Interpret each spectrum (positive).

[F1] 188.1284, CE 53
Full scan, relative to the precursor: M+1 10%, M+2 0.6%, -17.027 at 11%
59.0495 8.3% [C3H7O+ loss of C6H11NO2], 79.0544 6.3% [C6H7+ loss of C3H11NO3], 84.0809 30.8% [C5H10N+ loss of C4H8O3], 87.0442 42.7% [C4H7O2+ loss of C5H11NO], 91.0543 18.0% [C7H7+ loss of C2H11NO3], 98.0602 7.3% [C5H8NO+ loss of C4H10O2], 105.0699 10.1% [C8H9+ loss of CH9NO3], 112.0758 7.1% [C6H10NO+ loss of C3H8O2], 114.0552 10.7% [C5H8NO2+ loss of C4H10O], 115.0544 7.1%, 116.0706 16.3% [C5H10NO2+ loss of C4H8O], 120.0479 6.8%, 131.0857 19.0%, 133.1013 9.4%, 143.1264 22.0%, 144.1022 100.0% [C7H14NO2+ loss of C2H4O], 145.1029 11.2%, 162.0554 7.6%.
Interpretation: Ion formula C9H18NO3+; adduct and structure open. Elutes at 5.1 min.

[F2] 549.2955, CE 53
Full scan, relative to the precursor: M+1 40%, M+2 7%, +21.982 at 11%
70.0654 100.0% [C4H8N+], 72.0810 36.2% [C4H10N+], 79.0544 21.3% [C6H7+], 82.0653 33.5% [C5H8N+], 84.0810 35.4% [C5H10N+], 86.0966 61.2% [C5H12N+], 91.0544 35.3% [C7H7+], 95.0493 16.6% [C6H7O+], 100.0759 62.9% [C5H10NO+], 103.0544 25.2% [C8H7+], 107.0494 20.0% [C7H7O+], 110.0716 21.8% [C5H8N3+], 116.0708 64.0% [C5H10NO2+], 120.0811 71.0% [C8H10N+], 146.0816 88.6% [C6H12NO3+], 259.1659 40.9% [C12H23N2O4+], 263.1397 67.7% [C14H19N2O3+], 287.1607 49.4% [C13H23N2O5+].
Interpretation: C27H41N4O8+; most likely C27H40N4O8 as [M+H]+. No structure assigned. Elutes at 5.0 min.

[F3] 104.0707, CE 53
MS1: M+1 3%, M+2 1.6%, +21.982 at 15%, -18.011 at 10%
53.0389 3.7%, 57.0338 7.5% [C3H5O+ loss of CH5NO], 58.0654 10.7% [C3H8N+ loss of CH2O2], 59.0327 2.4%, 61.0110 13.5%, 61.0134 2.3%, 62.9292 4.9%, 69.0336 10.3% [C4H5O+ loss of H2O + NH3], 79.0542 12.4%, 86.0601 12.7% [C4H8NO+ loss of H2O], 87.0442 100.0% [C4H7O2+ loss of NH3], 92.0449 3.4%, 95.0491 11.0%, 104.0707 19.5% [C4H10NO2+ precursor].
Interpretation: C4H10NO2+; most likely C4H9NO2 as [M+H]+. No structure assigned. Elutes at 5.1 min.
Candidates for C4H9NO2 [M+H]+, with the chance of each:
gamma-Aminobutyric acid, NCCCC(=O)O: 0.36
not listed: 0.64

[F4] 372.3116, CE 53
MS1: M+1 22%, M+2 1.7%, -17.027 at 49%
67.0545 100.0% [C5H7+], 69.0701 24.3% [C5H9+], 70.0653 21.9%, 79.0544 37.8% [C6H7+], 81.0701 91.6% [C6H9+], 83.0857 24.2% [C6H11+], 91.0544 33.9% [C7H7+], 93.0700 26.2% [C7H9+], 95.0857 63.9% [C7H11+], 109.1014 38.1% [C8H13+], 121.1015 20.5% [C9H13+], 182.1545 29.3% [C11H20NO+ loss of C10H22O3], 210.1494 58.6%, 245.2267 55.4% [C18H29+ loss of C3H13NO4], 263.2374 68.7% [C18H31O+ loss of C3H11NO3], 337.2124 32.6%, 337.2743 42.0% [C21H37O3+ loss of H2O + NH3], 355.2240 40.9%.
Interpretation: Ion formula C21H42NO4+; adduct and structure open. Elutes at 5.1 min.

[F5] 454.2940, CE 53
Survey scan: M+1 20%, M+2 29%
62.0603 23.2% [C2H8NO+], 67.0545 26.5% [C5H7+], 70.0653 81.1% [C4H8N+], 79.0544 23.7% [C6H7+], 81.0700 19.5% [C6H9+], 84.0810 63.9% [C5H10N+], 86.0966 33.3%, 91.0544 37.4% [C7H7+], 95.0494 16.0% [C6H7O+], 95.0857 24.3% [C7H11+], 100.1123 26.1% [C6H14N+], 105.0700 19.4% [C8H9+], 110.0715 25.8%, 116.0708 18.7% [C5H10NO2+], 209.1653 15.3%, 213.1241 32.6%, 313.2743 100.0% [C19H37O3+ loss of C2H8NO4P], 314.2777 21.9%.
Interpretation: Fragments are those of a lysophosphatidylethanolamine. Mass fits LPE 16:0, C21H44NO7P, as [M+H]+. Elutes at 4.9 min.

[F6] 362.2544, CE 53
65.0388 33.8% [C5H5+], 67.0545 76.8% [C5H7+], 70.0653 69.8%, 79.0544 83.0% [C6H7+], 81.0336 56.1% [C5H5O+], 81.0701 66.7% [C6H9+], 84.0809 66.8%, 86.0966 61.9%, 91.0544 100.0% [C7H7+], 93.0700 43.5% [C7H9+], 95.0493 61.7% [C6H7O+], 95.0856 42.5% [C7H11+], 105.0701 35.2% [C8H9+], 156.1024 32.0% [C8H14NO2+], 218.0816 31.9%, 236.0916 31.8%, 291.1955 51.5% [C18H27O3+ loss of H9NO3], 309.2059 37.8% [C18H29O4+ loss of 2 H2O + NH3].
Interpretation: Ion formula C18H36NO6+; adduct and structure open. Elutes at 5.0 min.

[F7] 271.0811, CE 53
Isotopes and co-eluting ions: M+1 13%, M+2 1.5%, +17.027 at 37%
65.0389 17.0% [C5H5+], 91.0543 21.8% [C7H7+ loss of C5H8O7], 95.0493 15.7% [C6H7O+ loss of C6H8O6], 101.0235 23.0% [C4H5O3+ loss of C8H10O4], 123.0442 14.4% [C7H7O2+ loss of C5H8O5], 127.0392 100.0% [C6H7O3+ loss of C6H8O4], 151.0392 25.6% [C8H7O3+ loss of C4H8O4], 153.0551 14.7% [C8H9O3+ loss of C4H6O4], 165.0550 68.5% [C9H9O3+ loss of C3H6O4], 179.0708 27.6% [C10H11O3+ loss of C2H4O4], 183.0657 38.4% [C9H11O4+ loss of C3H4O3], 193.0501 29.3% [C10H9O4+ loss of C2H6O3], 207.0659 31.5% [C11H11O4+ loss of CH2O2 + H2O], 225.0762 41.8% [C11H13O5+ loss of CH2O2], 235.0603 40.9% [C12H11O5+ loss of 2 H2O], 243.0866 16.5% [C11H15O6+ loss of CO], 253.0711 49.2% [C12H13O6+ loss of H2O], 255.0866 26.2%.
Interpretation: C12H15O7+; most likely C12H14O7 as [M+H]+. No structure assigned. Elutes at 5.1 min.

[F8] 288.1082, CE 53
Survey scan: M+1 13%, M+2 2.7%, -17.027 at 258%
72.0810 11.1%, 79.0544 7.6% [C6H7+], 95.0494 9.5% [C6H7O+ loss of C6H11NO6], 101.0234 9.8% [C4H5O3+ loss of C8H13NO4], 127.0392 13.3% [C6H7O3+ loss of C6H11NO4], 151.0393 13.8% [C8H7O3+ loss of C4H11NO4], 153.0551 9.8% [C8H9O3+ loss of C4H9NO4], 165.0551 38.6% [C9H9O3+ loss of C3H9NO4], 179.0706 12.3% [C10H11O3+ loss of C2H7NO4], 183.0658 19.9% [C9H11O4+ loss of C3H7NO3], 193.0502 18.2% [C10H9O4+ loss of C2H9NO3], 207.0657 16.9% [C11H11O4+ loss of CH7NO3], 225.0762 27.8% [C11H13O5+ loss of CH5NO2], 235.0605 23.9% [C12H11O5+ loss of 2 H2O + NH3], 243.0867 16.8% [C11H15O6+ loss of CH3NO], 253.0711 44.0% [C12H13O6+ loss of H2O + NH3], 271.0817 100.0% [C12H15O7+ loss of NH3], 272.0854 14.0%.
Interpretation: Ion formula C12H18NO7+; adduct and structure open. Elutes at 5.1 min.

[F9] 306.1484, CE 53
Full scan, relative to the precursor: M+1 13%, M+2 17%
61.0109 25.7% [C2H5S+], 65.0388 3.6%, 67.0545 5.1% [C5H7+], 70.0653 16.6% [C4H8N+], 79.0544 5.9% [C6H7+], 81.0337 5.4% [C5H5O+], 81.0700 4.7% [C6H9+], 84.0809 52.6% [C5H10N+], 91.0544 9.9% [C7H7+], 93.0701 3.8%, 95.0494 5.0% [C6H7O+], 132.0844 100.0% [C6H14NS+ loss of C6H10N2O4], 133.0881 6.7%, 162.0914 4.0% [C10H12NO+ loss of C2H12N2O3S], 164.0708 7.5% [C9H10NO2+ loss of C3H14N2O2S], 180.1023 10.0% [C10H14NO2+ loss of C2H10N2O2S], 219.0659 4.4%, 306.1496 27.5% [C12H24N3O4S+ precursor].
Interpretation: Ion formula probably C12H24N3O4S+. Elutes at 4.9 min.

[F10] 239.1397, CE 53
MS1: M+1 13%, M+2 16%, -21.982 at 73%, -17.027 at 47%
68.0497 24.6% [C4H6N+ loss of C8H13NO3], 79.0544 10.8% [C6H7+ loss of C6H12N2O3], 80.0496 12.8% [C5H6N+ loss of C7H13NO3], 84.0445 20.3% [C4H6NO+ loss of C8H13NO2], 91.0544 8.4% [C7H7+ loss of C5H12N2O3], 106.0654 9.6% [C7H8N+ loss of C5H11NO3], 107.0605 8.1% [C6H7N2+ loss of C6H12O3], 114.0551 30.9% [C5H8NO2+ loss of C7H11NO], 120.0810 14.5% [C8H10N+ loss of C4H9NO3], 126.0552 29.3% [C6H8NO2+ loss of C6H11NO], 142.0502 58.4% [C6H8NO3+ loss of C6H11N], 164.0708 33.0% [C9H10NO2+ loss of C3H9NO], 175.1236 36.2% [C11H15N2+ loss of CH2O2 + H2O], 194.0815 19.9% [C10H12NO3+ loss of C2H7N], 194.1180 12.3% [C11H16NO2+ loss of CH3NO], 221.1290 100.0% [C12H17N2O2+ loss of H2O], 222.1322 14.8%, 239.1392 42.7% [C12H19N2O3+ precursor].
Interpretation: Ion formula probably C12H19N2O3+. Elutes at 5.0 min.

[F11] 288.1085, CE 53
70.0665 16.7%, 72.0822 32.0%, 79.0557 16.8%, 86.0979 18.0%, 91.0558 20.1%, 95.0507 15.5%, 127.0393 15.4% [C6H7O3+ loss of C6H11NO4], 130.0865 17.3%, 165.0551 35.0% [C9H9O3+ loss of C3H9NO4], 183.0657 23.8% [C9H11O4+ loss of C3H7NO3], 193.0502 16.6% [C10H9O4+ loss of C2H9NO3], 207.0658 14.9% [C11H11O4+ loss of CH7NO3], 225.0761 26.5% [C11H13O5+ loss of CH5NO2], 235.0607 21.6% [C12H11O5+ loss of 2 H2O + NH3], 253.0711 41.4% [C12H13O6+ loss of H2O + NH3], 270.1712 16.8%, 271.0818 100.0% [C12H15O7+ loss of NH3], 272.0854 15.9%.
Interpretation: C12H18NO7+; most likely C12H14O7 as [M+NH4]+. No structure assigned. Elutes at 4.9 min.

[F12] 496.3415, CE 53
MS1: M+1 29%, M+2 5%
56.0498 3.5%, 60.0811 15.5% [C3H10N+], 67.0545 3.6%, 70.0653 13.7% [C4H8N+], 71.0731 18.3%, 79.0544 3.3%, 84.0810 7.4% [C5H10N+], 86.0966 43.9% [C5H12N+], 91.0544 5.6% [C7H7+], 98.9844 21.5% [H4O4P+], 104.1072 87.4% [C5H14NO+], 105.1105 4.4%, 116.0708 3.9%, 125.0001 15.4% [C2H6O4P+], 184.0739 100.0% [C5H15NO4P+], 185.0777 5.6%, 478.3314 9.3% [C24H49NO6P+ loss of H2O], 496.3407 38.7% [C24H51NO7P+ precursor].
Interpretation: Fragments are those of a lysophosphatidylcholine. Mass fits LPC 16:0, C24H50NO7P, as [M+H]+. The spectrum gives chain length, not branching or attachment site. Elutes at 5.1 min.

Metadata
Study organism: Mus musculus
Acquired on: Thermo Q Exactive Orbitrap
This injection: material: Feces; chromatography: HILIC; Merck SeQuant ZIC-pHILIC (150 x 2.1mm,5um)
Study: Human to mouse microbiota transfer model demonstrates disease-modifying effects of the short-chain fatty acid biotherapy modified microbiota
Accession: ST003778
